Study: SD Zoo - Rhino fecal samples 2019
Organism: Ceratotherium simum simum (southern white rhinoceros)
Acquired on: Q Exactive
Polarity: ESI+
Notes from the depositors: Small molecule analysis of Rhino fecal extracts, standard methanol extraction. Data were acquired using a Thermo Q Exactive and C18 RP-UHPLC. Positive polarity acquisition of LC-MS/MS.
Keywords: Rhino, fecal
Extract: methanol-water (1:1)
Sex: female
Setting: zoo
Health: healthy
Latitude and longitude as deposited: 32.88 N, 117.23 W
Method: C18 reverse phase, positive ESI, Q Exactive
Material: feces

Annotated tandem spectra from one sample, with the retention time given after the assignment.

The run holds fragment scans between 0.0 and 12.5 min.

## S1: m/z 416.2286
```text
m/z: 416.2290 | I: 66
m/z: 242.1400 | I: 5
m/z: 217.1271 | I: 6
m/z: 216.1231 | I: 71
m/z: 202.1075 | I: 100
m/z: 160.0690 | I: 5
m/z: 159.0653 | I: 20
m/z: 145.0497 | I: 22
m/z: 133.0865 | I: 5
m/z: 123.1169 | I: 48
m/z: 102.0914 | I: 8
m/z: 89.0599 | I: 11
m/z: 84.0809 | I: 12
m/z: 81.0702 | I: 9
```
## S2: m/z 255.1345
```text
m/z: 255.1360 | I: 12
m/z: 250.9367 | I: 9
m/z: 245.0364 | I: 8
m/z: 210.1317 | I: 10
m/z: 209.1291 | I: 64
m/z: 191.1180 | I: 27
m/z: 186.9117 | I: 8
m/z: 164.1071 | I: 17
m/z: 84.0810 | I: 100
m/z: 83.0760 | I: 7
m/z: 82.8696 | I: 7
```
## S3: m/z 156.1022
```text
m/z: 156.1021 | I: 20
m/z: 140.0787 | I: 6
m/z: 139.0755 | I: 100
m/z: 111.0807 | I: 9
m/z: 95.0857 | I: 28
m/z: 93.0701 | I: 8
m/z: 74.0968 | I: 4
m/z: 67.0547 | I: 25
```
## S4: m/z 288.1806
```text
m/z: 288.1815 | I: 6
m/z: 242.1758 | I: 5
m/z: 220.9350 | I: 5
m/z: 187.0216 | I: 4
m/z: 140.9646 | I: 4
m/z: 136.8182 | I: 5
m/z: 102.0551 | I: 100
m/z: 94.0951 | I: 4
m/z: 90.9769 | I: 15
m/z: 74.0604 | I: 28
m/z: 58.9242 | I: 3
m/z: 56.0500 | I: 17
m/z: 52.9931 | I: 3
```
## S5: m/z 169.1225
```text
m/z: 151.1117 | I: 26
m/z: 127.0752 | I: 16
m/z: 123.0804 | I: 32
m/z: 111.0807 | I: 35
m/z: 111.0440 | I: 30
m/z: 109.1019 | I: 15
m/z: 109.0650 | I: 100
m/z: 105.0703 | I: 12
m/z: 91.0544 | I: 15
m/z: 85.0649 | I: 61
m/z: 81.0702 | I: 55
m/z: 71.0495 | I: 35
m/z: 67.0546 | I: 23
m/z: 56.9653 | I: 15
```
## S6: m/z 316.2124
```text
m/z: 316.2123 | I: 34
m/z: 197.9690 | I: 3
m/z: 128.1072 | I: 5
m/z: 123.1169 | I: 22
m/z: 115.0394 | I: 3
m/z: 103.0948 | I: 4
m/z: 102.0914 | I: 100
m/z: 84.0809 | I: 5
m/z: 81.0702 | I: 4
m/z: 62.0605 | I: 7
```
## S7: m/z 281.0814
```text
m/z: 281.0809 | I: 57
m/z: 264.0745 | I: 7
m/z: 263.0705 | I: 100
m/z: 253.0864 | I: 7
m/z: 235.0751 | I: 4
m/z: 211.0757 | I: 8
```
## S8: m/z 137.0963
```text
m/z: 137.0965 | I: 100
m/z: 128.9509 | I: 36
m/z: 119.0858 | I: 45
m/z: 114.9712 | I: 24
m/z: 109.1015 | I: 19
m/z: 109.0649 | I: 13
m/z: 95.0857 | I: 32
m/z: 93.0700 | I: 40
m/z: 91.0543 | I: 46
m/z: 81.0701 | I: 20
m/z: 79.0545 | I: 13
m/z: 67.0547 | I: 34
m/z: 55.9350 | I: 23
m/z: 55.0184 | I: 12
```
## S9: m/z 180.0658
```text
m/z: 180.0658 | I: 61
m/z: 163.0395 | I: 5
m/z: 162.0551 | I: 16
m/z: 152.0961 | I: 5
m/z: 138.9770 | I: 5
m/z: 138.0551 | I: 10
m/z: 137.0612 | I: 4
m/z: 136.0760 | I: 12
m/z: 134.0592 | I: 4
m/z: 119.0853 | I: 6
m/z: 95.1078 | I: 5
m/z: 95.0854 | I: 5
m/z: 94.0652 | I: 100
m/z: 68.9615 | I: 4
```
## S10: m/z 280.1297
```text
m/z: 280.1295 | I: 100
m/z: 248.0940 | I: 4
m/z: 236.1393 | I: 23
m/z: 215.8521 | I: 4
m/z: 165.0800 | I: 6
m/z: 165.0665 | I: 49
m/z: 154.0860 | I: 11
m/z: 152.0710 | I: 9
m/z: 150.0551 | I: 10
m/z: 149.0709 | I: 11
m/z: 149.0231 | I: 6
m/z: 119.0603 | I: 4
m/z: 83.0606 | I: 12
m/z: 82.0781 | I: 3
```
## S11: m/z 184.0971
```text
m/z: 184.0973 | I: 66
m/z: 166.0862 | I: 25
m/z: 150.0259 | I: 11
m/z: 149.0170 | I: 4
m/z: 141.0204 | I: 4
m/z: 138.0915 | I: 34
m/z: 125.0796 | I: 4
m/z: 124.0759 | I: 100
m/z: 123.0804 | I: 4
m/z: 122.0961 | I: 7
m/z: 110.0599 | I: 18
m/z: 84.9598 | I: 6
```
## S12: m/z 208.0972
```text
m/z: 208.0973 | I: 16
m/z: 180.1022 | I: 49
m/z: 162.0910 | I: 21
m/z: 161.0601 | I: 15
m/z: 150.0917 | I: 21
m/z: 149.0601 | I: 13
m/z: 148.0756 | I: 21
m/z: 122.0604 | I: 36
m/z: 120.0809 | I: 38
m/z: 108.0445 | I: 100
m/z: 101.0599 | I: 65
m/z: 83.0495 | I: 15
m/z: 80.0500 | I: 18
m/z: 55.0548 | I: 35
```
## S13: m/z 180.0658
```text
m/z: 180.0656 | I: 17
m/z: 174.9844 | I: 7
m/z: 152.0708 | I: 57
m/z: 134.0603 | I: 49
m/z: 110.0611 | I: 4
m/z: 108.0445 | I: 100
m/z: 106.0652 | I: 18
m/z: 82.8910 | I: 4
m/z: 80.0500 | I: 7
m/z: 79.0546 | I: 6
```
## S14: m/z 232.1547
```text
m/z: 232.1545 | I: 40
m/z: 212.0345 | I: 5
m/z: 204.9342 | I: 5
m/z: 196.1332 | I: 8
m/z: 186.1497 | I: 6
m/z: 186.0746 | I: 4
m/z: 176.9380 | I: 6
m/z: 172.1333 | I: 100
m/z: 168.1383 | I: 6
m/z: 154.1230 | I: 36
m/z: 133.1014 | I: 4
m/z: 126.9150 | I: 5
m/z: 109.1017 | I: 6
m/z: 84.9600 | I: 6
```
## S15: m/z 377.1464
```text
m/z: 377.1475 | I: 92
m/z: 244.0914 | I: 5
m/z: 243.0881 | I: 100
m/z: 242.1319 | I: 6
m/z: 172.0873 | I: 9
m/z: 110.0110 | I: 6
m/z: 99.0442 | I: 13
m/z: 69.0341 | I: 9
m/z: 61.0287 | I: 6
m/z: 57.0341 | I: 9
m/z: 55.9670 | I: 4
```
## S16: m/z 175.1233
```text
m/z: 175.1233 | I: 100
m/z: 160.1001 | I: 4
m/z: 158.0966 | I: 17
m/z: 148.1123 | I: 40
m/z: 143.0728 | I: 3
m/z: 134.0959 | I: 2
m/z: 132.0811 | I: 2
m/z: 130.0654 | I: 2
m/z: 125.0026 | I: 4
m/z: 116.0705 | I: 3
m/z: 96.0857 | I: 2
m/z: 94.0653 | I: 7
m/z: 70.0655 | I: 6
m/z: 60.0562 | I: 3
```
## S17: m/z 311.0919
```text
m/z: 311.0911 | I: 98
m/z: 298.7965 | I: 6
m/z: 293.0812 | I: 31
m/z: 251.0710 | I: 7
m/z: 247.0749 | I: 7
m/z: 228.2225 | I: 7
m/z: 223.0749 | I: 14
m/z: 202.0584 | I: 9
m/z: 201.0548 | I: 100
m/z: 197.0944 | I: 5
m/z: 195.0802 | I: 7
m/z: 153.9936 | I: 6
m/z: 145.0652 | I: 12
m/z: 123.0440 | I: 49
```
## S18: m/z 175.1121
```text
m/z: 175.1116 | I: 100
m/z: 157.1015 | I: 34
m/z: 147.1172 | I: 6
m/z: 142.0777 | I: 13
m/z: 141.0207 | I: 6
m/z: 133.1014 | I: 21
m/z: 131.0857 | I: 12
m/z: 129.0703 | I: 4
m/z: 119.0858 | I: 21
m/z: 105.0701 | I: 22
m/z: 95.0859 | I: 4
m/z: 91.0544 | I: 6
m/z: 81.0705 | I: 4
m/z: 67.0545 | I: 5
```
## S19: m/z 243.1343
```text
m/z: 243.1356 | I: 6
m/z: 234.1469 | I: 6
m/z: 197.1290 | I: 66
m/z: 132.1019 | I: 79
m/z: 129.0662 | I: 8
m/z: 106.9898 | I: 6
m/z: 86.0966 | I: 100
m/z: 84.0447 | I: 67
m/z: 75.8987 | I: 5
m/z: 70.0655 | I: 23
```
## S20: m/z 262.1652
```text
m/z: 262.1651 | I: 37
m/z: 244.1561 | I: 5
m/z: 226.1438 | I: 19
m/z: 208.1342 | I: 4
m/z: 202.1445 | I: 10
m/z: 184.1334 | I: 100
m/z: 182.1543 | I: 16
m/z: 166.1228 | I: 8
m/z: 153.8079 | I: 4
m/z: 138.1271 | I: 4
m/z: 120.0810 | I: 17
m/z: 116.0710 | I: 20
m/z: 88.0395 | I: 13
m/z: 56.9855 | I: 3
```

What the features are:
S1 (416.2286): C20H34NO8+; most likely C20H33NO8 as [M+H]+. No structure assigned. tR 2.6 min.
Assigned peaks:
416.2290 C20H34NO8+ precursor
242.1400 C12H20NO4+
216.1231 C10H18NO4+
202.1075 C9H16NO4+
159.0653 C7H11O4+
145.0497 C6H9O4+
133.0865 C6H13O3+
123.1169 C9H15+
102.0914 C5H12NO+
89.0599 C4H9O2+
84.0809 C5H10N+
81.0702 C6H9+
S2 (255.1345): C12H19N2O4+; most likely C12H18N2O4 as [M+H]+. No structure assigned. tR 1.9 min.
Assigned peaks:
255.1360 C12H19N2O4+ precursor
209.1291 C11H17N2O2+
191.1180 C11H15N2O+
164.1071 C10H14NO+
84.0810 C5H10N+
S3 (156.1022): The ion is C8H14NO2+. tR 2.0 min.
Assigned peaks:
156.1021 C8H14NO2+ precursor
139.0755 C8H11O2+
111.0807 C7H11O+
95.0857 C7H11+
93.0701 C7H9+
67.0547 C5H7+
S4 (288.1806): C14H26NO5+; most likely C14H25NO5 as [M+H]+. No structure assigned. tR 2.6 min.
Assigned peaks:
288.1815 C14H26NO5+ precursor
242.1758 C13H24NO3+
102.0551 C4H8NO2+
74.0604 C3H8NO+
56.0500 C3H6N+
S5 (169.1225): The ion is C10H17O2+. tR 2.4 min.
Assigned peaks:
151.1117 C10H15O+
127.0752 C7H11O2+
123.0804 C8H11O+
111.0807 C7H11O+
111.0440 C6H7O2+
109.1019 C8H13+
109.0650 C7H9O+
105.0703 C8H9+
91.0544 C7H7+
85.0649 C5H9O+
81.0702 C6H9+
71.0495 C4H7O+
67.0546 C5H7+
S6 (316.2124): C16H30NO5+; most likely C16H29NO5 as [M+H]+. No structure assigned. tR 1.9 min.
Assigned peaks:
316.2123 C16H30NO5+ precursor
128.1072 C7H14NO+
123.1169 C9H15+
102.0914 C5H12NO+
84.0809 C5H10N+
81.0702 C6H9+
62.0605 C2H8NO+
Chance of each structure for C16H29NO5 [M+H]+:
0.11 COC(=O)CCC(=O)OCCN1C(C)(C)CC(O)CC1(C)C
0.03 CC1(C)CC(OC(=O)CCCC(=O)O)CC(C)(C)N1CCO (in silico)
0.03 COC(=O)CCC(=O)OC1CC(C)(C)N(CCO)C(C)(C)C1 (in silico)
0.83 none of these
S7 (281.0814): The ion is C17H13O4+. Confidence 1.00. tR 2.6 min.
Assigned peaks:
281.0809 C17H13O4+ precursor
263.0705 C17H11O3+
253.0864 C16H13O3+
235.0751 C16H11O2+
211.0757 C14H11O2+
S8 (137.0963): The ion is C9H13O+. tR 2.4 min.
Assigned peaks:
137.0965 C9H13O+ precursor
119.0858 C9H11+
109.1015 C8H13+
109.0649 C7H9O+
95.0857 C7H11+
93.0700 C7H9+
91.0543 C7H7+
81.0701 C6H9+
79.0545 C6H7+
67.0547 C5H7+
55.0184 C3H3O+
S9 (180.0658): 4-Acetamidobenzoic acid, C9H9NO3, [M+H]+, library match (level 2). SMILES CC(=O)Nc1ccc(C(=O)O)cc1. tR 2.0 min.
Assigned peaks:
180.0658 C9H10NO3+ precursor
162.0551 C9H8NO2+
138.0551 C7H8NO2+
136.0760 C8H10NO+
94.0652 C6H8N+
S10 (280.1297): Level 4: C13H17N3O4 | [M+H]+. tR 2.0 min.
Assigned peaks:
280.1295 C13H18N3O4+ precursor
236.1393 C12H18N3O2+
165.0665 C8H9N2O2+
154.0860 C8H12NO2+
152.0710 C8H10NO2+
150.0551 C8H8NO2+
149.0709 C8H9N2O+
149.0231 C8H5O3+
119.0603 C7H7N2+
83.0606 C4H7N2+
S11 (184.0971): C9H14NO3+; most likely C9H13NO3 as [M+H]+. No structure assigned. tR 2.4 min.
Assigned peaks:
184.0973 C9H14NO3+ precursor
166.0862 C9H12NO2+
138.0915 C8H12NO+
124.0759 C7H10NO+
123.0804 C8H11O+
122.0961 C8H12N+
110.0599 C6H8NO+
Chance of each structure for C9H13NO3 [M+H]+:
0.07 CC1(C)OC(=O)C2C(=O)NCCC21
0.04 O=C(O)CC12CCCN1C(=O)CC2 (in silico)
0.89 none of these
S12 (208.0972): The ion is C11H14NO3+. Confidence 0.99. tR 2.5 min.
Assigned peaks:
208.0973 C11H14NO3+ precursor
180.1022 C10H14NO2+
162.0910 C10H12NO+
161.0601 C10H9O2+
150.0917 C9H12NO+
149.0601 C9H9O2+
148.0756 C9H10NO+
122.0604 C7H8NO+
120.0809 C8H10N+
108.0445 C6H6NO+
101.0599 C5H9O2+
83.0495 C5H7O+
80.0500 C5H6N+
55.0548 C4H7+
Chance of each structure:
0.06 5-[2-formyl-5-(hydroxymethyl)pyrrol-1-yl]pentanoic acid, O=Cc1ccc(CO)n1CCCCC(=O)O as [M+H-H2O]+ (in silico)
0.06 CC(C)C1C(=O)OCc2ccc(C=O)n21 as [M+H]+
0.03 CC(CC(=O)O)Cn1c(C=O)ccc1CO as [M+H-H2O]+ (in silico)
0.85 none of these
S13 (180.0658): The ion is C9H10NO3+. tR 1.1 min.
Assigned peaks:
180.0656 C9H10NO3+ precursor
152.0708 C8H10NO2+
134.0603 C8H8NO+
110.0611 C6H8NO+
108.0445 C6H6NO+
106.0652 C7H8N+
80.0500 C5H6N+
79.0546 C6H7+
Chance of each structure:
0.17 2-[2-formyl-5-(hydroxymethyl)pyrrol-1-yl]propanoic acid, CC(C(=O)O)n1c(C=O)ccc1CO as [M+H-H2O]+ (in silico)
0.04 CC1C(=O)OCc2ccc(C=O)n21 as [M+H]+
0.79 none of these
S14 (232.1547): The ion is C11H22NO4+. Confidence 1.00. tR 2.1 min.
Assigned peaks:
232.1545 C11H22NO4+ precursor
196.1332 C11H18NO2+
186.1497 C10H20NO2+
172.1333 C9H18NO2+
168.1383 C10H18NO+
154.1230 C9H16NO+
133.1014 C10H13+
109.1017 C8H13+
S15 (377.1464): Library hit: Riboflavin; C17H20N4O6; [M+H]+; Cc1cc2nc3c(=O)[nH]c(=O)nc-3n(CC(O)C(O)C(O)CO)c2cc1C. tR 2.5 min.
Assigned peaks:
377.1475 C17H21N4O6+ precursor
243.0881 C12H11N4O2+ (piece *n1c2nc(=O)[nH]c(=O)c-2nc2cc(C)c(C)cc21)
172.0873 C10H10N3+
99.0442 C5H7O2+
69.0341 C4H5O+
61.0287 C2H5O2+
57.0341 C3H5O+
S16 (175.1233): The ion is C11H15N2+. Possibly formed in the source. Confidence 0.97. tR 0.6 min.
Assigned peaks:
175.1233 C11H15N2+ precursor
158.0966 C11H12N+
148.1123 C10H14N+
134.0959 C9H12N+
132.0811 C9H10N+
130.0654 C9H8N+
94.0653 C6H8N+
70.0655 C4H8N+
S17 (311.0919): C18H15O5+; most likely C18H14O5 as [M+H]+. No structure assigned. tR 2.1 min.
Assigned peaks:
311.0911 C18H15O5+ precursor
293.0812 C18H13O4+
251.0710 C16H11O3+
247.0749 C17H11O2+
223.0749 C15H11O2+
201.0548 C12H9O3+
195.0802 C14H11O+
145.0652 C10H9O+
123.0440 C7H7O2+
Chance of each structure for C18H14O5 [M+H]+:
0.07 O=C1Oc2ccc(O)cc2C=CC2Oc3cc(O)ccc3CC12
0.06 4-[2-(3,4-dihydroxyphenyl)ethenyl]naphthalene-1,2,8-triol, Oc1ccc(C=Cc2cc(O)c(O)c3c(O)cccc23)cc1O
0.87 none of these
S18 (175.1121): The ion is C12H15O+. tR 2.6 min.
Assigned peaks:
175.1116 C12H15O+ precursor
157.1015 C12H13+
147.1172 C11H15+
142.0777 C11H10+•
133.1014 C10H13+
131.0857 C10H11+
129.0703 C10H9+
119.0858 C9H11+
105.0701 C8H9+
95.0859 C7H11+
91.0544 C7H7+
81.0705 C6H9+
67.0545 C5H7+
Chance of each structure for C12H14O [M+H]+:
0.19 Cc1ccc2c(c1)C(=O)CCC2C
0.81 none of these
S19 (243.1343): The ion is C11H19N2O4+. Confidence 1.00. tR 2.2 min.
Assigned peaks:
243.1356 C11H19N2O4+ precursor
197.1290 C10H17N2O2+
132.1019 C6H14NO2+
129.0662 C5H9N2O2+
86.0966 C5H12N+
84.0447 C4H6NO+
70.0655 C4H8N+
S20 (262.1652): C12H24NO5+; most likely C12H23NO5 as [M+H]+. No structure assigned. tR 2.1 min.
Assigned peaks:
262.1651 C12H24NO5+ precursor
226.1438 C12H20NO3+
208.1342 C12H18NO2+
202.1445 C10H20NO3+
184.1334 C10H18NO2+
182.1543 C11H20NO+
166.1228 C10H16NO+
120.0810 C8H10N+
116.0710 C5H10NO2+
88.0395 C3H6NO2+
